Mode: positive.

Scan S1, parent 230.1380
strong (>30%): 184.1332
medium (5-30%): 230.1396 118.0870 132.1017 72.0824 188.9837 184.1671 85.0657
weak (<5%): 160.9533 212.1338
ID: Ion C11H20NO4+, likely [M+H]+ of C11H19NO4; structure open. Class: Carboxylic acids and derivatives. Confidence 0.99. Elutes at 16.6 min.
Peak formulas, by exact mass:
- 230.1396: C11H20NO4+ precursor
- 184.1332: C10H18NO2+ (CH2O2 lost)
- 132.1017: C6H14NO2+ (C5H6O2 lost)
- 118.0870: C5H12NO2+
- 85.0657: C5H9O+
- 72.0824: C4H10N+

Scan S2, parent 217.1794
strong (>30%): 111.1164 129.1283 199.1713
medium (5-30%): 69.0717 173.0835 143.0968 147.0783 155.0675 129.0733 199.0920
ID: Ion C12H25O3+, likely [M+H]+ of C12H24O3; structure open. Confidence 0.92. Elutes at 16.6 min.
Peak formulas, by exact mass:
- 199.1713: C12H23O2+ (H2O lost)
- 129.1283: C8H17O+ (C4H8O2 lost)
- 111.1164: C8H15+
- 69.0717: C5H9+
Structure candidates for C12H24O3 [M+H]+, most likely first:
- CC(C)C(=O)OCC(C)(C)C(O)C(C)C 0.19
- 3-hydroxy-2,4,4-trimethylpentyl 2-methylpropanoate, CC(C)C(=O)OCC(C)C(O)C(C)(C)C 0.03
- Propanoic acid, 2-methyl-, 2-ethyl-3-hydroxyhexyl ester, CCCC(O)C(CC)COC(=O)C(C)C 0.03
- none of these 0.75

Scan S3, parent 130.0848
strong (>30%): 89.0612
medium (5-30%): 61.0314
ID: The ion is C6H12NO2+. Confidence 1.00. Elutes at 18.1 min.
Peak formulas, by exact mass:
- 89.0612: C4H9O2+ (C2H3N lost)

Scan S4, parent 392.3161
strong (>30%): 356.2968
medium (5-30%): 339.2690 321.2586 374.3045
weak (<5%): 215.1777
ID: The ion is C24H42NO3+. Class: Steroids and steroid derivatives. Confidence 1.00. Elutes at 18.3 min.
Peak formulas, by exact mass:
- 374.3045: C24H40NO2+ (H2O lost)
- 356.2968: C24H38NO+ (2 H2O lost)
- 339.2690: C24H35O+ (2 H2O + NH3 lost)
- 321.2586: C24H33+ (H9NO3 lost)
- 215.1777: C16H23+

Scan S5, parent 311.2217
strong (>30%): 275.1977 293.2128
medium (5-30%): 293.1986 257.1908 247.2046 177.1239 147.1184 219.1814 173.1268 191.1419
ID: The ion is C18H31O4+. Confidence 0.96. Elutes at 17.4 min.
Peak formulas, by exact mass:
- 293.2128: C18H29O3+ (H2O lost)
- 275.1977: C18H27O2+ (2 H2O lost)
- 257.1908: C18H25O+ (3 H2O lost)
- 247.2046: C17H27O+ (CH2O2 + H2O lost)
- 191.1419: C13H19O+
- 147.1184: C11H15+

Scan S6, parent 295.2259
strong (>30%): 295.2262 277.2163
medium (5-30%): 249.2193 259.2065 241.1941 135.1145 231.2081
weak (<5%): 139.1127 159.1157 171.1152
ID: The ion is C18H31O3+. Confidence 1.00. Elutes at 18.4 min.
Peak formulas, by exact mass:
- 295.2262: C18H31O3+ precursor
- 277.2163: C18H29O2+ (H2O lost)
- 259.2065: C18H27O+ (2 H2O lost)
- 249.2193: C17H29O+ (CH2O2 lost)
- 241.1941: C18H25+ (3 H2O lost)
- 159.1157: C12H15+
- 139.1127: C9H15O+

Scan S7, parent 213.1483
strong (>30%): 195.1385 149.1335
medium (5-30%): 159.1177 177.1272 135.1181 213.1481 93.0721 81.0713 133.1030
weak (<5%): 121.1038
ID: Ion C12H21O3+, likely [M+H]+ of C12H20O3; structure open. Confidence 0.82. Elutes at 17.1 min.
Peak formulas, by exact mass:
- 213.1481: C12H21O3+ precursor
- 195.1385: C12H19O2+ (H2O lost)
- 177.1272: C12H17O+ (2 H2O lost)
- 159.1177: C12H15+ (3 H2O lost)
- 149.1335: C11H17+ (CH2O2 + H2O lost)
- 135.1181: C10H15+ (C2H6O3 lost)
- 133.1030: C10H13+ (C2H8O3 lost)
- 81.0713: C6H9+
Structure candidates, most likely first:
- Dodecanedioic acid, O=C(O)CCCCCCCCCCC(=O)O as [M+H-H2O]+ 0.17
- oxacyclotridecane-2,9-dione, O=C1CCCCCCC(=O)OCCCC1 as [M+H]+ 0.05
- none of these 0.78

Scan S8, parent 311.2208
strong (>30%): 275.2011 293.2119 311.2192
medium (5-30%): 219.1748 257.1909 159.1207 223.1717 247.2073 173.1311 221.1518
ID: The ion is C18H31O4+. Confidence 0.99. Elutes at 18.4 min.
Peak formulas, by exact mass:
- 311.2192: C18H31O4+ precursor
- 293.2119: C18H29O3+ (H2O lost)
- 275.2011: C18H27O2+ (2 H2O lost)
- 257.1909: C18H25O+ (3 H2O lost)
- 247.2073: C17H27O+ (CH2O2 + H2O lost)
- 223.1717: C14H23O2+ (C4H8O2 lost)
- 221.1518: C14H21O2+ (C4H10O2 lost)
- 219.1748: C15H23O+ (C3H8O3 lost)

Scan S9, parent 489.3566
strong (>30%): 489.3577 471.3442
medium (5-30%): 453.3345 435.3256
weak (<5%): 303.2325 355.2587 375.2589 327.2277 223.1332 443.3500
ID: The ion is C30H49O5+. Confidence 1.00. Elutes at 16.4 min.
Peak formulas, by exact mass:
- 489.3577: C30H49O5+ precursor
- 471.3442: C30H47O4+ (H2O lost)
- 453.3345: C30H45O3+ (2 H2O lost)
- 443.3500: C29H47O3+ (CH2O2 lost)
- 435.3256: C30H43O2+ (3 H2O lost)
- 303.2325: C20H31O2+
- 223.1332: C13H19O3+

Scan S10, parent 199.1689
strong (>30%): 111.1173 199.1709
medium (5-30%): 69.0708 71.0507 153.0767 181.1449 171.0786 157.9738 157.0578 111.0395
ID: The ion is C12H23O2+. Confidence 0.92. Elutes at 16.6 min.
Peak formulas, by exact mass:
- 199.1709: C12H23O2+ precursor
- 111.1173: C8H15+ (C4H8O2 lost)
- 71.0507: C4H7O+
- 69.0708: C5H9+

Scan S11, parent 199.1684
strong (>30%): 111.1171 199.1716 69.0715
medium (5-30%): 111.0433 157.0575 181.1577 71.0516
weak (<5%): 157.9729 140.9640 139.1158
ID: The ion is C12H23O2+. Confidence 0.92. Elutes at 18.2 min.
Peak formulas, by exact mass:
- 199.1716: C12H23O2+ precursor
- 181.1577: C12H21O+ (H2O lost)
- 111.1171: C8H15+ (C4H8O2 lost)
- 69.0715: C5H9+

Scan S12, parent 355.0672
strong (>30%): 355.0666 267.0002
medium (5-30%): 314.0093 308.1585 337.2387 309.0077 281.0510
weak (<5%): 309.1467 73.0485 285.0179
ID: Unknown. Elutes at 18.0 min.

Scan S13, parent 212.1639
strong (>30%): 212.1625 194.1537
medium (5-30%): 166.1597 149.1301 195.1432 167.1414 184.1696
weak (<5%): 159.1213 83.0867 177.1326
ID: The ion is C12H22NO2+. Confidence 1.00. Elutes at 15.3 min.
Peak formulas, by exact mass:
- 212.1625: C12H22NO2+ precursor
- 194.1537: C12H20NO+ (H2O lost)
- 184.1696: C11H22NO+ (CO lost)
- 167.1414: C11H19O+ (CH3NO lost)
- 166.1597: C11H20N+ (CH2O2 lost)
- 83.0867: C6H11+
Structure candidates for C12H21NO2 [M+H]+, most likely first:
- azacyclotridecane-2,13-dione, O=C1CCCCCCCCCCC(=O)N1 0.45
- 3-heptylpiperidine-2,6-dione, CCCCCCCC1CCC(=O)NC1=O 0.04
- none of these 0.51

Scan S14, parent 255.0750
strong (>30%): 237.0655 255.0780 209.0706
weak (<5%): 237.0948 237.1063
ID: Ion C14H11N2O3+, likely [M+H]+ of C14H10N2O3; structure open. Confidence 0.97. Elutes at 16.8 min.
Peak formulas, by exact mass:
- 255.0780: C14H11N2O3+ precursor
- 237.0655: C14H9N2O2+ (H2O lost)
- 209.0706: C13H9N2O+ (CH2O2 lost)
Structure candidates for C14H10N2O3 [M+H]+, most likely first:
- 6-(hydroxymethyl)phenazine-1-carboxylic acid, O=C(O)c1cccc2nc3c(CO)cccc3nc12 0.23
- none of these 0.77

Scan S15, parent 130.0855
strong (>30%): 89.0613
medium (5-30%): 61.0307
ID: The ion is C6H12NO2+. May be an in-source fragment. Confidence 0.98. Elutes at 16.8 min.
Peak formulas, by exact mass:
- 89.0613: C4H9O2+ (C2H3N lost)

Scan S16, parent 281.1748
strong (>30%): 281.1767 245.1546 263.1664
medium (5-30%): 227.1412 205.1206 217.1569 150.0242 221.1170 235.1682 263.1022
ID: Ion C16H25O4+, likely [M+H]+ of C16H24O4; structure open. Confidence 0.90. Elutes at 16.8 min.
Peak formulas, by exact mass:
- 281.1767: C16H25O4+ precursor
- 263.1664: C16H23O3+ (H2O lost)
- 245.1546: C16H21O2+ (2 H2O lost)
- 235.1682: C15H23O2+ (CH2O2 lost)
- 227.1412: C16H19O+ (3 H2O lost)
- 221.1170: C13H17O3+ (C3H8O lost)
- 217.1569: C15H21O+ (CH2O2 + H2O lost)
- 205.1206: C13H17O2+ (C3H8O2 lost)
Structure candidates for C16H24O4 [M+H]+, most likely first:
- CC1CCCC=CC2CC(O)CC2C(O)C=CC(=O)O1 0.10
- none of these 0.90

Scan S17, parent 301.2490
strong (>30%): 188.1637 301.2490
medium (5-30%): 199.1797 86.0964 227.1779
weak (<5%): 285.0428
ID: Ion C16H33N2O3+, likely [M+H]+ of C16H32N2O3; structure open. Class: Carboxylic acids and derivatives. Confidence 0.94. Elutes at 15.6 min.
Peak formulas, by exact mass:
- 301.2490: C16H33N2O3+ precursor
- 227.1779: C12H23N2O2+ (C4H10O lost)
- 199.1797: C11H23N2O+
- 188.1637: C10H22NO2+
- 86.0964: C5H12N+
Structure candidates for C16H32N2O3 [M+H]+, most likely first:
- CCCCOC(=O)C(CC(C)C)NC(=O)C(N)CC(C)C (in silico) 0.10
- none of these 0.90

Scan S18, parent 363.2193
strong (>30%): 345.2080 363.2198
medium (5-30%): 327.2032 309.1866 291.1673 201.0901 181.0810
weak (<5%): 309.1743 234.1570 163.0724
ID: No confident match or formula. Elutes at 16.7 min.

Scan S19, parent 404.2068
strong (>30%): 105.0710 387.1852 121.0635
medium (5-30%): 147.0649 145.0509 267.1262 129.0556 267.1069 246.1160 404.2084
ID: Ion C22H30NO6+, likely [M+NH4]+ of C22H26O6; structure open. Confidence 0.96. Elutes at 18.2 min.
Peak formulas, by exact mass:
- 404.2084: C22H30NO6+ precursor
- 147.0649: C6H11O4+
- 145.0509: C6H9O4+
- 129.0556: C6H9O3+
- 121.0635: C8H9O+
- 105.0710: C8H9+
Structure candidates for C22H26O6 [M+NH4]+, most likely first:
- Cc1ccc(C2OC3COC(c4ccc(C)cc4)OC3C(C(O)CO)O2)cc1 0.47
- Cc1cccc(C2OC3COC(c4cccc(C)c4)OC3C(C(O)CO)O2)c1 0.06
- Cc1ccccc1C1OC2COC(c3ccccc3C)OC2C(C(O)CO)O1 0.05
- Cc1ccc(C2OCC(C3OC(c4ccc(C)cc4)OC3C(O)CO)O2)cc1 0.04
- none of these 0.38

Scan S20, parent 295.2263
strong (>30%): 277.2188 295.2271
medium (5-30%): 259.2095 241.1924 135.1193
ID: Ion C18H31O3+, likely [M+H]+ of C18H30O3; structure open. Class: Fatty Acyls. Confidence 0.94. Elutes at 17.0 min.
Peak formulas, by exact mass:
- 295.2271: C18H31O3+ precursor
- 277.2188: C18H29O2+ (H2O lost)
- 241.1924: C18H25+ (3 H2O lost)

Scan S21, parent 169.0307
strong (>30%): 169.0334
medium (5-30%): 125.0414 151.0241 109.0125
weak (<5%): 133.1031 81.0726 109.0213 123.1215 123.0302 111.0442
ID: Ion C8H9O2S+, likely [M+H]+ of C8H8O2S; structure open. Confidence 0.96. Elutes at 16.0 min.
Peak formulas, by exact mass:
- 169.0334: C8H9O2S+ precursor
- 125.0414: C7H9S+ (CO2 lost)
- 111.0442: C6H7O2+ (C2H2S lost)
- 109.0125: C6H5S+ (C2H4O2 lost)
Structure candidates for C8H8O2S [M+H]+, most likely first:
- 4-methylsulfanylbenzoic acid, CSc1ccc(C(=O)O)cc1 0.10
- 5,6-dihydro-4H-cyclopenta[b]thiophene-2-carboxylic acid, O=C(O)c1cc2c(s1)CCC2 0.05
- none of these 0.85

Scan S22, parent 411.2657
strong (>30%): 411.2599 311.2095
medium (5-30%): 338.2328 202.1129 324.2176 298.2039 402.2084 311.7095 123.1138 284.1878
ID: Not annotated. Elutes at 15.6 min.

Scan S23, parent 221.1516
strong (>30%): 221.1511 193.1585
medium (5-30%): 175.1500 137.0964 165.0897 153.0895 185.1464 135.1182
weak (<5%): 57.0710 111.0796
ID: Ion C14H21O2+, likely [M+H]+ of C14H20O2; structure open. Confidence 0.92. Elutes at 18.1 min.
Peak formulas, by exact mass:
- 221.1511: C14H21O2+ precursor
- 193.1585: C13H21O+ (CO lost)
- 175.1500: C13H19+ (CH2O2 lost)
- 165.0897: C10H13O2+ (C4H8 lost)
- 153.0895: C9H13O2+ (C5H8 lost)
- 137.0964: C9H13O+ (C5H8O lost)
- 135.1182: C10H15+ (C4H6O2 lost)
- 111.0796: C7H11O+
- 57.0710: C4H9+
Structure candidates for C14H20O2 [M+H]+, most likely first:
- 2,6-Di-tert-butyl-1,4-benzoquinone, CC(C)(C)C1=CC(=O)C=C(C(C)(C)C)C1=O 0.14
- 3,5-Di-tert-butyl-o-benzoquinone, CC(C)(C)C1=CC(=O)C(=O)C(C(C)(C)C)=C1 0.11
- CC(C)(C)C1=CC(=O)C(C(C)(C)C)=CC1=O 0.05
- none of these 0.70

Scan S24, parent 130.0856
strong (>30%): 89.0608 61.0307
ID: The ion is C6H12NO2+. Confidence 1.00. Elutes at 18.5 min.
Peak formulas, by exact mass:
- 89.0608: C4H9O2+ (C2H3N lost)

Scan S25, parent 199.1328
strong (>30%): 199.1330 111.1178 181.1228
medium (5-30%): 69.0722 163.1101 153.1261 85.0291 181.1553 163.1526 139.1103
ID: The ion is C11H19O3+. Confidence 0.93. Elutes at 18.4 min.
Peak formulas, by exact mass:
- 199.1330: C11H19O3+ precursor
- 181.1228: C11H17O2+ (H2O lost)
- 163.1101: C11H15O+ (2 H2O lost)
- 153.1261: C10H17O+ (CH2O2 lost)
- 139.1103: C9H15O+ (C2H4O2 lost)
- 111.1178: C8H15+ (C3H4O3 lost)
- 85.0291: C4H5O2+

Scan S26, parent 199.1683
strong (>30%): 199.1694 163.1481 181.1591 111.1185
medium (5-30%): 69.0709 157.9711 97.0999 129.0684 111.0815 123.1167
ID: The ion is C12H23O2+. Confidence 1.00. Elutes at 18.0 min.
Peak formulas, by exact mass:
- 199.1694: C12H23O2+ precursor
- 181.1591: C12H21O+ (H2O lost)
- 163.1481: C12H19+ (2 H2O lost)
- 123.1167: C9H15+ (C3H8O2 lost)
- 111.1185: C8H15+ (C4H8O2 lost)
- 111.0815: C7H11O+ (C5H12O lost)
- 97.0999: C7H13+
- 69.0709: C5H9+

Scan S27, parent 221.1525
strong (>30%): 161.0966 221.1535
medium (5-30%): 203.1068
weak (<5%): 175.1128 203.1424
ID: The ion is C14H21O2+. Confidence 0.96. Elutes at 18.3 min.
Peak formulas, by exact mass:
- 221.1535: C14H21O2+ precursor
- 203.1424: C14H19O+ (H2O lost)
- 175.1128: C12H15O+ (C2H6O lost)
- 161.0966: C11H13O+ (C3H8O lost)

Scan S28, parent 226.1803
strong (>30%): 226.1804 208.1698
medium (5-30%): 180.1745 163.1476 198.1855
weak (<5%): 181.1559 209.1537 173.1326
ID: The ion is C13H24NO2+. Confidence 1.00. Elutes at 16.3 min.
Peak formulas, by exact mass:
- 226.1804: C13H24NO2+ precursor
- 209.1537: C13H21O2+ (NH3 lost)
- 208.1698: C13H22NO+ (H2O lost)
- 198.1855: C12H24NO+ (CO lost)
- 180.1745: C12H22N+ (CH2O2 lost)
- 173.1326: C13H17+ (2 H2O + NH3 lost)
- 163.1476: C12H19+ (CH5NO2 lost)

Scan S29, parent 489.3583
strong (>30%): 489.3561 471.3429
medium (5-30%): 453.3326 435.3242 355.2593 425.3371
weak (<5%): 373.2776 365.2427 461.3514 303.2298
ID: The ion is C30H49O5+. Confidence 1.00. Elutes at 16.4 min.
Peak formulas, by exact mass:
- 489.3561: C30H49O5+ precursor
- 471.3429: C30H47O4+ (H2O lost)
- 453.3326: C30H45O3+ (2 H2O lost)
- 435.3242: C30H43O2+ (3 H2O lost)
- 425.3371: C29H45O2+ (CH2O2 + H2O lost)
- 373.2776: C24H37O3+
- 355.2593: C24H35O2+
- 303.2298: C20H31O2+

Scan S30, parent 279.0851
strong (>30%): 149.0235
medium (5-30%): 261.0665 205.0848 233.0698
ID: No annotation. Elutes at 17.0 min.

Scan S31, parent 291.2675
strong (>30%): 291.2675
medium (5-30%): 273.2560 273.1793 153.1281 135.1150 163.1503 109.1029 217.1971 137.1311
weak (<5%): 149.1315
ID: The ion is C20H35O+. Confidence 1.00. Elutes at 16.9 min.
Peak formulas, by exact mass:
- 291.2675: C20H35O+ precursor
- 273.2560: C20H33+ (H2O lost)
- 217.1971: C16H25+ (C4H10O lost)
- 153.1281: C10H17O+
- 149.1315: C11H17+
- 137.1311: C10H17+
- 109.1029: C8H13+
Structure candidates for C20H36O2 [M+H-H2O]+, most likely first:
- Sclareol, C=CC(C)(O)CCC1C(C)(O)CCC2C(C)(C)CCCC21C 0.07
- none of these 0.93

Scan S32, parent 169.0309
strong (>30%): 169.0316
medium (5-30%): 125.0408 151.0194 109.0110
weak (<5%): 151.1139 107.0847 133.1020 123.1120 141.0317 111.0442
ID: Ion C8H9O2S+, likely [M+H]+ of C8H8O2S; structure open. Confidence 0.97. Elutes at 16.0 min.
Peak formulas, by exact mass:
- 169.0316: C8H9O2S+ precursor
- 125.0408: C7H9S+ (CO2 lost)
- 111.0442: C6H7O2+ (C2H2S lost)
- 109.0110: C6H5S+ (C2H4O2 lost)
Structure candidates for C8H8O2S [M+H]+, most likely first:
- 4-methylsulfanylbenzoic acid, CSc1ccc(C(=O)O)cc1 0.10
- 5,6-dihydro-4H-cyclopenta[b]thiophene-2-carboxylic acid, O=C(O)c1cc2c(s1)CCC2 0.05
- none of these 0.85

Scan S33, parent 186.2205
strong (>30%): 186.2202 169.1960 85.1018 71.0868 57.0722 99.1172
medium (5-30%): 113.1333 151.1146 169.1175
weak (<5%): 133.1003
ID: The ion is C12H28N+. Confidence 1.00. Elutes at 15.4 min.
Peak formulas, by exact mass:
- 186.2202: C12H28N+ precursor
- 169.1960: C12H25+ (NH3 lost)
- 113.1333: C8H17+ (C4H11N lost)
- 99.1172: C7H15+ (C5H13N lost)
- 85.1018: C6H13+
- 71.0868: C5H11+

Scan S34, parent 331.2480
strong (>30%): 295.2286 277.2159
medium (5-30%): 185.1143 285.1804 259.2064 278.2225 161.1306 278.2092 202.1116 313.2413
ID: Ion C18H35O5+, likely [M+H]+ of C18H34O5; structure open. Class: Fatty Acyls. Confidence 0.93. Elutes at 17.1 min.
Peak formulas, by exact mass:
- 313.2413: C18H33O4+ (H2O lost)
- 295.2286: C18H31O3+ (2 H2O lost)
- 277.2159: C18H29O2+ (3 H2O lost)
- 259.2064: C18H27O+ (H8O4 lost)

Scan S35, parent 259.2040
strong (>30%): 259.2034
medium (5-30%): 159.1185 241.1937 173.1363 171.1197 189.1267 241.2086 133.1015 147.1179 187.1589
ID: The ion is C18H27O+. Confidence 0.94. Elutes at 18.5 min.
Peak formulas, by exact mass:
- 259.2034: C18H27O+ precursor
- 241.1937: C18H25+ (H2O lost)
- 189.1267: C13H17O+ (C5H10 lost)
- 159.1185: C12H15+
- 147.1179: C11H15+
- 133.1015: C10H13+

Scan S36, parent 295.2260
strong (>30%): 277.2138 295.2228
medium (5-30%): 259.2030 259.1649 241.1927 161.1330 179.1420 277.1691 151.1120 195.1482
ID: The ion is C18H31O3+. Confidence 0.99. Elutes at 18.0 min.
Peak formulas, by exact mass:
- 277.2138: C18H29O2+ (H2O lost)
- 259.2030: C18H27O+ (2 H2O lost)
- 241.1927: C18H25+ (3 H2O lost)
- 179.1420: C12H19O+
- 161.1330: C12H17+
- 151.1120: C10H15O+

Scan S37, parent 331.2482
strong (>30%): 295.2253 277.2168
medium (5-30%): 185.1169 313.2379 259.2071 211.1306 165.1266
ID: Ion C18H35O5+, likely [M+H]+ of C18H34O5; structure open. Class: Fatty Acyls. Confidence 0.98. Elutes at 18.2 min.
Peak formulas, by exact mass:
- 313.2379: C18H33O4+ (H2O lost)
- 295.2253: C18H31O3+ (2 H2O lost)
- 277.2168: C18H29O2+ (3 H2O lost)
- 259.2071: C18H27O+ (H8O4 lost)
- 185.1169: C10H17O3+
- 165.1266: C11H17O+

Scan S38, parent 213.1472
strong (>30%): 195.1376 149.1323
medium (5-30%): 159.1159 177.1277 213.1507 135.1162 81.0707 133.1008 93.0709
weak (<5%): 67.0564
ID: Ion C12H21O3+, likely [M+H]+ of C12H20O3; structure open. Confidence 0.78. Elutes at 17.6 min.
Peak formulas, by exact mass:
- 213.1507: C12H21O3+ precursor
- 195.1376: C12H19O2+ (H2O lost)
- 177.1277: C12H17O+ (2 H2O lost)
- 159.1159: C12H15+ (3 H2O lost)
- 149.1323: C11H17+ (CH2O2 + H2O lost)
- 135.1162: C10H15+ (C2H6O3 lost)
- 133.1008: C10H13+ (C2H8O3 lost)
- 93.0709: C7H9+
- 81.0707: C6H9+

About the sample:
Instrument: TripleTOF 5600
Study design: Aspergillus sydowii was grown at optimal (1 M) and saturated (5.13 M) NaCl to study the metabolome under hypersaline stress. Culture supernatants were compared with their matching salt media controls without the fungus.
Method: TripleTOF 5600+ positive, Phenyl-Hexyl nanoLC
Treatment: 1 M NaCl (optimal)
Material: culture medium
Run type: medium control
Study: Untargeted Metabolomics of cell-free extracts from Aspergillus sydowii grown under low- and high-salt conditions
